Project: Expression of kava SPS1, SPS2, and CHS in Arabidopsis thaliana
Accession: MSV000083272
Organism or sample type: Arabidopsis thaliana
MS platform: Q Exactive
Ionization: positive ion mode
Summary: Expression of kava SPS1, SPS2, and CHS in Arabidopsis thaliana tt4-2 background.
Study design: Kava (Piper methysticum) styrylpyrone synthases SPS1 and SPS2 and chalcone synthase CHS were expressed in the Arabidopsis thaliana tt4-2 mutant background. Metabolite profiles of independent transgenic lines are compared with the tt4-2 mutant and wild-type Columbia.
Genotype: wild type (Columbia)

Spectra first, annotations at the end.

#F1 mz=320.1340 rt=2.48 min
m/z:70.0652 i:0.20 assignment:C4H8N+
m/z:112.0758 i:0.67 assignment:C6H10NO+
m/z:116.0707 i:0.08 assignment:C5H10NO2+
m/z:140.0707 i:0.14 assignment:C7H10NO2+
m/z:158.0813 i:1.00 assignment:C7H12NO3+
#F2 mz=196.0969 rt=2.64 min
m/z:73.0284 i:0.02
m/z:91.0543 i:0.03 assignment:C7H7+ benzyl/tropylium
m/z:119.0492 i:0.11 assignment:C8H7O+ loss of C2H7NO2
m/z:136.0758 i:1.00 assignment:C8H10NO+ tyrosine immonium
m/z:137.0598 i:0.44 assignment:C8H9O2+ loss of C2H5NO
m/z:147.0442 i:0.15 assignment:C9H7O2+ loss of CH7NO
m/z:172.9422 i:0.05
m/z:172.9775 i:0.02
m/z:179.0703 i:0.41 assignment:C10H11O3+ loss of NH3
m/z:190.9532 i:0.05
m/z:196.0973 i:0.07 assignment:C10H14NO3+ precursor
#F3 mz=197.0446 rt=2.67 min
m/z:67.0543 i:0.07 assignment:C5H7+
m/z:79.0543 i:0.11 assignment:C6H7+
m/z:95.0492 i:0.17 assignment:C6H7O+
m/z:105.0337 i:0.12 assignment:C7H5O+ loss of C2H4O4
m/z:109.0287 i:0.03 assignment:C6H5O2+ loss of C3H4O3
m/z:123.0441 i:0.60 assignment:C7H7O2+ loss of C2H2O3
m/z:125.0235 i:0.06
m/z:133.0284 i:0.19 assignment:C8H5O2+ loss of CH2O2 + H2O
m/z:137.0791 i:0.04
m/z:151.0391 i:1.00 assignment:C8H7O3+ loss of CH2O2
m/z:165.0186 i:0.04
m/z:197.0446 i:0.54 assignment:C9H9O5+ precursor

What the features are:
F1 (320.1340): Composition C13H22NO8+; not identified further. Class: Carboxylic acids and derivatives.
F2 (196.0969): C10H13NO3, seen as [M+H]+. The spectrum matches Tyrosine methyl ester, COC(=O)C(N)Cc1ccc(O)cc1 (MSI level 2).
F3 (197.0446): Level 3: related to the [M+H]+ ion of Hydroxyphenyllactic acid, O=C(O)C(O)Cc1ccc(O)cc1, with +O -H2 (+13.9793 Da). (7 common, 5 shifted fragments) That gives C9H8O5 ([M+H]+). The scaffold is a hypothesis.
